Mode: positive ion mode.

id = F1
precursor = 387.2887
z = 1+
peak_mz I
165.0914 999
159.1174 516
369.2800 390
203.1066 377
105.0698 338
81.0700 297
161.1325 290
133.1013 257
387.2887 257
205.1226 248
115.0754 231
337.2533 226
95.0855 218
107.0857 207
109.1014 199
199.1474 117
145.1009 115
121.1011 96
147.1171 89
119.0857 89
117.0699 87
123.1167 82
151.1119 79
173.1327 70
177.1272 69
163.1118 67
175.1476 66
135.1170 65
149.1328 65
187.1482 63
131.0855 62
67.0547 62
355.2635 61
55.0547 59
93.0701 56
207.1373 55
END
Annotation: Composition C25H39O3+; not identified further. Eluted at 6.3 min.
Peak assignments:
- m/z 55.0547 C4H7+
- m/z 67.0547 C5H7+
- m/z 81.0700 C6H9+
- m/z 93.0701 C7H9+
- m/z 95.0855 C7H11+
- m/z 105.0698 C8H9+
- m/z 107.0857 C8H11+
- m/z 109.1014 C8H13+
- m/z 115.0754 C6H11O2+
- m/z 117.0699 C9H9+
- m/z 119.0857 C9H11+
- m/z 121.1011 C9H13+
- m/z 123.1167 C9H15+
- m/z 131.0855 C10H11+
- m/z 133.1013 C10H13+
- m/z 135.1170 C10H15+
- m/z 145.1009 C11H13+
- m/z 147.1171 C11H15+
- m/z 149.1328 C11H17+
- m/z 151.1119 C10H15O+
- m/z 159.1174 C12H15+
- m/z 161.1325 C12H17+
- m/z 163.1118 C11H15O+
- m/z 165.0914 C10H13O2+
- m/z 173.1327 C13H17+
- m/z 175.1476 C13H19+
- m/z 177.1272 C12H17O+
- m/z 187.1482 C14H19+
- m/z 199.1474 C15H19+
- m/z 203.1066 C13H15O2+
- m/z 205.1226 C13H17O2+
- m/z 207.1373 C13H19O2+
- m/z 337.2533 C24H33O+ (CH6O2 lost)
- m/z 355.2635 C24H35O2+ (CH4O lost)
- m/z 369.2800 C25H37O2+ (H2O lost)
- m/z 387.2887 C25H39O3+ precursor

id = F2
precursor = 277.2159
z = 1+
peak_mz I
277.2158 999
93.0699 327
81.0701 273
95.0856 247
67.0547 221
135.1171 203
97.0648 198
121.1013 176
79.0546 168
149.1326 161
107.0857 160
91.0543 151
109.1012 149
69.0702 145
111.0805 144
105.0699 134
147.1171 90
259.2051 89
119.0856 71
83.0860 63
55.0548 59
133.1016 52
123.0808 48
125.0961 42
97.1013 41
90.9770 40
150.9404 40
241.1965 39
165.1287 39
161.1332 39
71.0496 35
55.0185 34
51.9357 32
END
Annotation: Composition C18H29O2+; not identified further. Eluted at 6.4 min.
Peak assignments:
- m/z 55.0185 C3H3O+
- m/z 55.0548 C4H7+
- m/z 67.0547 C5H7+
- m/z 69.0702 C5H9+
- m/z 71.0496 C4H7O+
- m/z 79.0546 C6H7+
- m/z 81.0701 C6H9+
- m/z 83.0860 C6H11+
- m/z 91.0543 C7H7+
- m/z 93.0699 C7H9+
- m/z 95.0856 C7H11+
- m/z 97.0648 C6H9O+
- m/z 97.1013 C7H13+
- m/z 105.0699 C8H9+
- m/z 107.0857 C8H11+
- m/z 109.1012 C8H13+
- m/z 111.0805 C7H11O+
- m/z 119.0856 C9H11+
- m/z 121.1013 C9H13+
- m/z 123.0808 C8H11O+
- m/z 125.0961 C8H13O+
- m/z 133.1016 C10H13+
- m/z 135.1171 C10H15+
- m/z 147.1171 C11H15+
- m/z 149.1326 C11H17+
- m/z 161.1332 C12H17+
- m/z 241.1965 C18H25+ (2 H2O lost)
- m/z 259.2051 C18H27O+ (H2O lost)
- m/z 277.2158 C18H29O2+ precursor

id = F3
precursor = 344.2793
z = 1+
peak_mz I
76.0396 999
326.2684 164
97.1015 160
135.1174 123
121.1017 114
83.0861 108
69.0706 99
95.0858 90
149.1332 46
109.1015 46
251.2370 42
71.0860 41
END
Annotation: Composition C19H38NO4+; not identified further. Eluted at 6.8 min.
Peak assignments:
- m/z 69.0706 C5H9+
- m/z 71.0860 C5H11+
- m/z 76.0396 C2H6NO2+
- m/z 83.0861 C6H11+
- m/z 95.0858 C7H11+
- m/z 97.1015 C7H13+
- m/z 109.1015 C8H13+
- m/z 121.1017 C9H13+
- m/z 135.1174 C10H15+
- m/z 149.1332 C11H17+
- m/z 251.2370 C17H31O+ (C2H7NO3 lost)
- m/z 326.2684 C19H36NO3+ (H2O lost)

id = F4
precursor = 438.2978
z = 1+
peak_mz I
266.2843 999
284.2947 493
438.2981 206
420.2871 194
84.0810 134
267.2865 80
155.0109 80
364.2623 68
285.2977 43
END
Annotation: C21H44NO6P, seen as [M+H]+: LPE O-16:1. Eluted at 6.4 min.
Peak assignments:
- m/z 84.0810 C5H10N+
- m/z 155.0109 C3H8O5P+
- m/z 266.2843 C18H36N+
- m/z 284.2947 C18H38NO+
- m/z 364.2623 C18H39NO4P+ (C3H6O2 lost)
- m/z 420.2871 C21H43NO5P+ (H2O lost)
- m/z 438.2981 C21H45NO6P+ precursor

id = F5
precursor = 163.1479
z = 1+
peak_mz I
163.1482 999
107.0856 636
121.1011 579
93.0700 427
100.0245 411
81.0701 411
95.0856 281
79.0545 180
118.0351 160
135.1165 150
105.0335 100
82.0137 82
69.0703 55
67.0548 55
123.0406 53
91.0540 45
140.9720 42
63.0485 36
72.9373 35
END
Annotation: Composition C12H19+; not identified further. Eluted at 6.3 min.
Peak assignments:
- m/z 67.0548 C5H7+ (C7H12 lost)
- m/z 69.0703 C5H9+ (C7H10 lost)
- m/z 79.0545 C6H7+ (C6H12 lost)
- m/z 81.0701 C6H9+ (C6H10 lost)
- m/z 91.0540 C7H7+ (C5H12 lost)
- m/z 93.0700 C7H9+ (C5H10 lost)
- m/z 95.0856 C7H11+ (C5H8 lost)
- m/z 107.0856 C8H11+ (C4H8 lost)
- m/z 121.1011 C9H13+ (C3H6 lost)
- m/z 135.1165 C10H15+ (C2H4 lost)
- m/z 163.1482 C12H19+ precursor

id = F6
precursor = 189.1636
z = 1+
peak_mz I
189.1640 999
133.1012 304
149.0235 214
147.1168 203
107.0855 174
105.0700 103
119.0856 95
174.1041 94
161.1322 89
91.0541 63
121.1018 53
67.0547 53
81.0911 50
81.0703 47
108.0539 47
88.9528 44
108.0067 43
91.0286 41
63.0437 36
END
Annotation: Composition C14H21+; not identified further. Eluted at 6.3 min.
Peak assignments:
- m/z 67.0547 C5H7+
- m/z 81.0703 C6H9+
- m/z 91.0541 C7H7+ (C7H14 lost)
- m/z 105.0700 C8H9+ (C6H12 lost)
- m/z 107.0855 C8H11+ (C6H10 lost)
- m/z 119.0856 C9H11+ (C5H10 lost)
- m/z 121.1018 C9H13+ (C5H8 lost)
- m/z 133.1012 C10H13+ (C4H8 lost)
- m/z 147.1168 C11H15+ (C3H6 lost)
- m/z 161.1322 C12H17+ (C2H4 lost)
- m/z 189.1640 C14H21+ precursor
Chance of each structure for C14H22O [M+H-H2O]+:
- C=C(C)C1CCC2(C)CCC(O)C=C2C1, p=0.07
- CC1(O)CCC2C=CCC3C(C21)C3(C)C (in silico), p=0.03
- CC1=CC2(C=CC(C)O2)C(C(C)C)CC1, p=0.03
- other, p=0.87

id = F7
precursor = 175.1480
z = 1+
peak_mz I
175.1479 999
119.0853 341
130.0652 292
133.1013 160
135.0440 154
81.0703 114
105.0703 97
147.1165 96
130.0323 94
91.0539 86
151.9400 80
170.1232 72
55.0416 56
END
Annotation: Composition C13H19+; not identified further. Eluted at 6.3 min.
Peak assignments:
- m/z 81.0703 C6H9+ (C7H10 lost)
- m/z 91.0539 C7H7+ (C6H12 lost)
- m/z 105.0703 C8H9+ (C5H10 lost)
- m/z 119.0853 C9H11+ (C4H8 lost)
- m/z 133.1013 C10H13+ (C3H6 lost)
- m/z 147.1165 C11H15+ (C2H4 lost)
- m/z 175.1479 C13H19+ precursor

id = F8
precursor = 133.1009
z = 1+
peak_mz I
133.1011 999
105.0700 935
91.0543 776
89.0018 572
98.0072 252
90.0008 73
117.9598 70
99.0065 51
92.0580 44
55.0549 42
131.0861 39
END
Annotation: Composition C10H13+; not identified further. Eluted at 6.3 min.
Peak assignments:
- m/z 55.0549 C4H7+ (C6H6 lost)
- m/z 91.0543 C7H7+ (C3H6 lost)
- m/z 105.0700 C8H9+ (C2H4 lost)
- m/z 133.1011 C10H13+ precursor

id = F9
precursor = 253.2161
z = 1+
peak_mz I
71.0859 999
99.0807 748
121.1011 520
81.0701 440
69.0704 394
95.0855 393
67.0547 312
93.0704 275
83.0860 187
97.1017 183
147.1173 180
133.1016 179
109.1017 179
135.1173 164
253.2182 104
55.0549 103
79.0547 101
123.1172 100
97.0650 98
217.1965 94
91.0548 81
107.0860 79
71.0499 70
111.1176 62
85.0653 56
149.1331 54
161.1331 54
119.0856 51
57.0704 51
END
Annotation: Composition C16H29O2+; not identified further. Likely class: Fatty Acyls. Eluted at 6.4 min.
Peak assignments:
- m/z 55.0549 C4H7+
- m/z 57.0704 C4H9+
- m/z 67.0547 C5H7+
- m/z 69.0704 C5H9+
- m/z 71.0499 C4H7O+
- m/z 71.0859 C5H11+
- m/z 79.0547 C6H7+
- m/z 81.0701 C6H9+
- m/z 83.0860 C6H11+
- m/z 85.0653 C5H9O+
- m/z 91.0548 C7H7+
- m/z 93.0704 C7H9+
- m/z 95.0855 C7H11+
- m/z 97.0650 C6H9O+
- m/z 97.1017 C7H13+
- m/z 99.0807 C6H11O+
- m/z 107.0860 C8H11+
- m/z 109.1017 C8H13+
- m/z 111.1176 C8H15+
- m/z 119.0856 C9H11+
- m/z 121.1011 C9H13+
- m/z 123.1172 C9H15+
- m/z 133.1016 C10H13+
- m/z 135.1173 C10H15+
- m/z 149.1331 C11H17+
- m/z 217.1965 C16H25+ (2 H2O lost)
- m/z 253.2182 C16H29O2+ precursor
Chance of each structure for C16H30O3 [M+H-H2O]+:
- 11-Oxohexadecanoic acid, CCCCCC(=O)CCCCCCCCCC(=O)O, p=0.39
- other, p=0.61

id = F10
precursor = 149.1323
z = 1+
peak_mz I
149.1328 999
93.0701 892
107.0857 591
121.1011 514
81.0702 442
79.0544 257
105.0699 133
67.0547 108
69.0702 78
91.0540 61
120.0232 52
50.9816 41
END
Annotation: Composition C11H17+; not identified further. Eluted at 6.3 min.
Peak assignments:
- m/z 67.0547 C5H7+ (C6H10 lost)
- m/z 69.0702 C5H9+ (C6H8 lost)
- m/z 79.0544 C6H7+ (C5H10 lost)
- m/z 81.0702 C6H9+ (C5H8 lost)
- m/z 91.0540 C7H7+ (C4H10 lost)
- m/z 93.0701 C7H9+ (C4H8 lost)
- m/z 105.0699 C8H9+ (C3H8 lost)
- m/z 107.0857 C8H11+ (C3H6 lost)
- m/z 121.1011 C9H13+ (C2H4 lost)
- m/z 149.1328 C11H17+ precursor

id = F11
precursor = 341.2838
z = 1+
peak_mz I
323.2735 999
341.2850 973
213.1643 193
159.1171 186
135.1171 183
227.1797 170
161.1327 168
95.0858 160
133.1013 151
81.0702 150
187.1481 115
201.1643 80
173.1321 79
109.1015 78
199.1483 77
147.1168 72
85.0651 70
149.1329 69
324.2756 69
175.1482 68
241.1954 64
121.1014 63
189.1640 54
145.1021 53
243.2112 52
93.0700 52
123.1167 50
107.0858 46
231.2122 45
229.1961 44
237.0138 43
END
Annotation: Composition C24H37O+; not identified further. Eluted at 6.6 min.
Peak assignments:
- m/z 81.0702 C6H9+
- m/z 85.0651 C5H9O+
- m/z 93.0700 C7H9+
- m/z 95.0858 C7H11+
- m/z 107.0858 C8H11+
- m/z 109.1015 C8H13+
- m/z 121.1014 C9H13+
- m/z 123.1167 C9H15+
- m/z 133.1013 C10H13+
- m/z 135.1171 C10H15+
- m/z 145.1021 C11H13+
- m/z 147.1168 C11H15+
- m/z 149.1329 C11H17+
- m/z 159.1171 C12H15+
- m/z 161.1327 C12H17+
- m/z 173.1321 C13H17+
- m/z 175.1482 C13H19+
- m/z 187.1481 C14H19+
- m/z 189.1640 C14H21+
- m/z 199.1483 C15H19+
- m/z 201.1643 C15H21+
- m/z 213.1643 C16H21+
- m/z 227.1797 C17H23+
- m/z 229.1961 C17H25+
- m/z 231.2122 C17H27+
- m/z 241.1954 C18H25+
- m/z 243.2112 C18H27+ (C6H10O lost)
- m/z 323.2735 C24H35+ (H2O lost)
- m/z 341.2850 C24H37O+ precursor
Chance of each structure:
- CC(CCC=O)C1CCC2C3CCC4CC(O)CCC4(C)C3=CCC12C as [M+H-H2O]+, p=0.04
- CC(=O)CCCC1CCC2C3CC=C4CC(O)CCC4(C)C3CCC12C as [M+H-H2O]+, p=0.03
- Lithocholic acid, CC(CCC(=O)O)C1CCC2C3CCC4CC(O)CCC4(C)C3CCC12C as [M+H-2H2O]+, p=0.03
- other, p=0.90

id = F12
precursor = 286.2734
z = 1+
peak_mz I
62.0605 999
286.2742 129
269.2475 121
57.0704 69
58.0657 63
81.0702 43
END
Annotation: [M+H]+, C17H35NO2, CCCCCCCCCCCCCCC(=O)NCCO, Pentadecanoyl Ethanolamide [level 2] Shorthand NAE 15:0. The spectrum does not place double bonds or branches. Eluted at 6.8 min.
Peak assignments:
- m/z 57.0704 C4H9+
- m/z 62.0605 C2H8NO+
- m/z 81.0702 C6H9+
- m/z 269.2475 C17H33O2+ (NH3 lost)
- m/z 286.2742 C17H36NO2+ precursor

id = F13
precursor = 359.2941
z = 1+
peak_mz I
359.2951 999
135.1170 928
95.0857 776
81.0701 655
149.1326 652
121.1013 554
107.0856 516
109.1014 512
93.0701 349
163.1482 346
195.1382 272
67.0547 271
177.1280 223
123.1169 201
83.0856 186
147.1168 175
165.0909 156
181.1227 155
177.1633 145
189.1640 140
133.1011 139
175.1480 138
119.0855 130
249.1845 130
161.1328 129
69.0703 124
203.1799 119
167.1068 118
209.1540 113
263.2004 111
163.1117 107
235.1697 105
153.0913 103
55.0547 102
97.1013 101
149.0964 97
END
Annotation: Level 2: Lithocholic acid | C24H40O3 | [M+H-H2O]+ | CC(CCC(=O)O)C1CCC2C3CCC4CC(O)CCC4(C)C3CCC12C. Eluted at 6.6 min.
Peak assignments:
- m/z 55.0547 C4H7+
- m/z 67.0547 C5H7+
- m/z 69.0703 C5H9+
- m/z 81.0701 C6H9+
- m/z 83.0856 C6H11+
- m/z 93.0701 C7H9+
- m/z 95.0857 C7H11+
- m/z 97.1013 C7H13+
- m/z 107.0856 C8H11+
- m/z 109.1014 C8H13+
- m/z 119.0855 C9H11+
- m/z 121.1013 C9H13+
- m/z 123.1169 C9H15+
- m/z 133.1011 C10H13+
- m/z 135.1170 C10H15+
- m/z 147.1168 C11H15+
- m/z 149.0964 C10H13O+
- m/z 149.1326 C11H17+
- m/z 153.0913 C9H13O2+
- m/z 161.1328 C12H17+
- m/z 163.1117 C11H15O+
- m/z 163.1482 C12H19+
- m/z 167.1068 C10H15O2+
- m/z 175.1480 C13H19+
- m/z 177.1280 C12H17O+
- m/z 177.1633 C13H21+
- m/z 181.1227 C11H17O2+
- m/z 189.1640 C14H21+
- m/z 195.1382 C12H19O2+
- m/z 203.1799 C15H23+
- m/z 209.1540 C13H21O2+
- m/z 235.1697 C15H23O2+
- m/z 249.1845 C16H25O2+
- m/z 263.2004 C17H27O2+ (C7H12 lost)
- m/z 359.2951 C24H39O2+ precursor

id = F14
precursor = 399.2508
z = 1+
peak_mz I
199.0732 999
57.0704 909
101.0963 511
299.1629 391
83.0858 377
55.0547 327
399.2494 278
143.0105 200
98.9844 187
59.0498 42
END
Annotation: C18H39O7P, seen as [M+H]+; assigned to Tri(butoxyethyl)phosphate, CCCCOCCOP(=O)(OCCOCCCC)OCCOCCCC. Eluted at 6.5 min.
Peak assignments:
- m/z 55.0547 C4H7+
- m/z 57.0704 C4H9+ from *CCCC
- m/z 59.0498 C3H7O+
- m/z 83.0858 C6H11+
- m/z 98.9844 H4O4P+
- m/z 101.0963 C6H13O+ from *CCOCCCC
- m/z 143.0105 C2H8O5P+
- m/z 199.0732 C6H16O5P+
- m/z 299.1629 C12H28O6P+ from *OP(=O)(OCCOCCCC)OCCOCCCC
- m/z 399.2494 C18H40O7P+ precursor
Chance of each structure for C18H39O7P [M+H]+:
- Tri(butoxyethyl)phosphate, CCCCOCCOP(=O)(OCCOCCCC)OCCOCCCC, p=0.97
- other, p=0.03

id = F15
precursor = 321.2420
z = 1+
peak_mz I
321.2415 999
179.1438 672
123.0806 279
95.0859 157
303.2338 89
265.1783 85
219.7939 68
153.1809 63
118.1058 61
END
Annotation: Composition C20H33O3+; not identified further. Eluted at 6.4 min.
Peak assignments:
- m/z 95.0859 C7H11+
- m/z 123.0806 C8H11O+
- m/z 179.1438 C12H19O+
- m/z 303.2338 C20H31O2+ (H2O lost)
- m/z 321.2415 C20H33O3+ precursor

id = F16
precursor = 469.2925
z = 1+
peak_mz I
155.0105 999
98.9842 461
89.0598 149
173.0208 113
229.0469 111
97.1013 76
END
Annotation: [M+H]+ of LPG O-16:1, C22H45O8P. Eluted at 6.7 min.
Peak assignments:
- m/z 89.0598 C4H9O2+
- m/z 97.1013 C7H13+
- m/z 98.9842 H4O4P+
- m/z 155.0105 C3H8O5P+
- m/z 173.0208 C3H10O6P+
- m/z 229.0469 C6H14O7P+

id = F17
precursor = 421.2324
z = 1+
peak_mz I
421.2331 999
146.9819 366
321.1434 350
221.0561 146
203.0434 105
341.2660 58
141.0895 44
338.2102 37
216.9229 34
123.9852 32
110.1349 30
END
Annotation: Likely formula C18H39O7P ([M+Na]+, ion C18H39NaO7P+). Eluted at 6.6 min.
Peak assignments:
- m/z 141.0895 C6H14NaO2+
- m/z 146.9819 C2H5NaO4P+
- m/z 221.0561 C6H15NaO5P+
- m/z 321.1434 C12H27NaO6P+
- m/z 341.2660 C18H38NaO4+ (HPO3 lost)
- m/z 421.2331 C18H39NaO7P+ precursor
Chance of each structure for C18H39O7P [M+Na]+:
- Tri(butoxyethyl)phosphate, CCCCOCCOP(=O)(OCCOCCCC)OCCOCCCC, p=0.17
- other, p=0.83

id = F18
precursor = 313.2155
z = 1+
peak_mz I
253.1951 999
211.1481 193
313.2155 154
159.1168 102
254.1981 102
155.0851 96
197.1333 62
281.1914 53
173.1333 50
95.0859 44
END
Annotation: Composition C21H29O2+; not identified further. Likely class: Prenol lipids. Eluted at 6.7 min.
Peak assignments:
- m/z 95.0859 C7H11+
- m/z 155.0851 C12H11+
- m/z 159.1168 C12H15+
- m/z 173.1333 C13H17+
- m/z 197.1333 C15H17+
- m/z 211.1481 C16H19+
- m/z 253.1951 C19H25+ (C2H4O2 lost)
- m/z 281.1914 C20H25O+ (CH4O lost)
- m/z 313.2155 C21H29O2+ precursor

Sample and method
Sample origin: Rattus norvegicus
MS platform: Q Exactive
Preparation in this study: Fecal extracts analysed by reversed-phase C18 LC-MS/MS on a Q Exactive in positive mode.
Treatment: control diet
Material: feces
Study: ONR Primary - Rat - fecal
